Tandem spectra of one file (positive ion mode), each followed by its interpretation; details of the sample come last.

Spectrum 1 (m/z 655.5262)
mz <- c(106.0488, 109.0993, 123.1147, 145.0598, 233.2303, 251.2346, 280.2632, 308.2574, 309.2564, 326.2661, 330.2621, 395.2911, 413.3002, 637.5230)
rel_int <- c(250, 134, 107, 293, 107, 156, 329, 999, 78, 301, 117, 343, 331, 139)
ion <- c("C3H8NO3+", NA, NA, "C5H9N2O3+", NA, NA, "C18H34NO+", "C19H34NO2+", "C23H33+", NA, "C18H36NO4+", NA, "C22H41N2O5+", NA)
Result: Ion C37H71N2O7+, likely [M+H]+ of C37H70N2O7; structure open. Class: Carboxylic acids and derivatives. Observed at 5.0 min.
Candidates for C37H70N2O7 [M+H]+, with the chance of each: CC(C)CCCCCCCCCCCC(=O)OC(CCCCCCCCCCCC(C)C)CC(=O)NCC(=O)NC(CO)C(=O)O: 0.45; NAGlySer 15:0/17:0, CCCCCCCCCCCCCCC(=O)OC(CCCCCCCC)CCCCCCCC(=O)NCC(=O)NC(CO)C(=O)O: 0.07; other: 0.48

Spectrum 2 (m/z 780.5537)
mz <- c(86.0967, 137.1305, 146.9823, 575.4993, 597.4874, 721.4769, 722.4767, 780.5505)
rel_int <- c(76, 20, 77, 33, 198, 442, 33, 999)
ion <- c("C5H12N+", NA, NA, NA, NA, "C39H71NaO8P+", NA, "C42H80NNaO8P+ (precursor)")
Result: Ion C42H80NNaO8P+, likely [M+Na]+ of C42H80NO8P; structure open. Class: Glycerophospholipids. Observed at 5.1 min.

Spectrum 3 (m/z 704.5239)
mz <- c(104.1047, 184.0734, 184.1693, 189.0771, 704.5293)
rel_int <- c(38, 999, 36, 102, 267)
ion <- c(NA, "C5H15NO4P+", NA, "C11H11NO2+•", NA)
Result: [M+H]+ of PC 30:1, C38H74NO8P (rule-based lipid annotation). Observed at 4.4 min.

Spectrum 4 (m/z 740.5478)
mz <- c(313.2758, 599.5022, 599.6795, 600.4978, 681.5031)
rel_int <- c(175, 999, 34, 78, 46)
ion <- c("C22H35N+•", NA, NA, NA, "C36H74O9P+")
Result: Level 4: C38H79NO10P+. Observed at 5.2 min.

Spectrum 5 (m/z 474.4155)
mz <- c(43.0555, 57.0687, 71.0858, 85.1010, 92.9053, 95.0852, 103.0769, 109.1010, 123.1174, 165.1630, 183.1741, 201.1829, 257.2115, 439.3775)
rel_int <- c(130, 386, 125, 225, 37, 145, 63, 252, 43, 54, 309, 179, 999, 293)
ion <- c(NA, "C4H9+", "C5H11+", "C6H13+", NA, "C7H11+", NA, "C8H13+", NA, "C12H21+", "C12H23O+", NA, NA, "C27H51O4+")
Result: Lipid: DG 12:0_12:0 (C27H52O5, [M+NH4]+). Observed at 4.4 min.

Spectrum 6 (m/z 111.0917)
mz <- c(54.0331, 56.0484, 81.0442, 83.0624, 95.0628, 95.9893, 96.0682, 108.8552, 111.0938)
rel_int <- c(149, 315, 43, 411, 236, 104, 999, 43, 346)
ion <- c("C3H4N+", "C3H6N+", "C4H5N2+", NA, NA, NA, NA, NA, NA)
Result: Ion formula C6H11N2+; adduct and structure open. Class: Azoles. Observed at 4.5 min.

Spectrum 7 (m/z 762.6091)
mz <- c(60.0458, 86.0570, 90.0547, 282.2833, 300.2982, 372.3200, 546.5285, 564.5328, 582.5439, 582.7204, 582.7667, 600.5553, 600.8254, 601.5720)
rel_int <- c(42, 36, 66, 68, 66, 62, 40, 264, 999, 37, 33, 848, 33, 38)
ion <- c(NA, NA, "C3H8NO2+", NA, NA, NA, NA, "C36H70NO3+", "C36H72NO4+", NA, NA, "C36H74NO5+", NA, NA)
Result: Lipid HexCer 36:0;O4 (C42H83NO10, [M+H]+); chains and positions are not fixed. Observed at 5.4 min.

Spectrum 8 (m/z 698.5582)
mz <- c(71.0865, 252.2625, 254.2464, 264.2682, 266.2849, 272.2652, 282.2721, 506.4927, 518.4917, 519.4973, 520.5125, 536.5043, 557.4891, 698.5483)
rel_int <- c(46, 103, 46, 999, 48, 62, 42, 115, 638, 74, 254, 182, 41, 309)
ion <- c(NA, NA, "C16H32NO+", "C18H34N+", NA, NA, NA, "C33H64NO2+", "C34H64NO2+", NA, NA, NA, "C37H65O3+", "C40H76NO8+ (precursor)")
Result: Head-group and chain ions give hexosylceramide: HexCer 18:1;O2/16:1, C40H75NO8, [M+H]+. Double-bond positions are not determined. Observed at 5.0 min.

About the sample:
Species: Mus musculus
Run details: method: Q-TOF positive mode, MS/MS, CSH column
Project: Metabolomics Workbench ST000321 - GNPS - Effects of LGG on current drinkers gut metabolism
MassIVE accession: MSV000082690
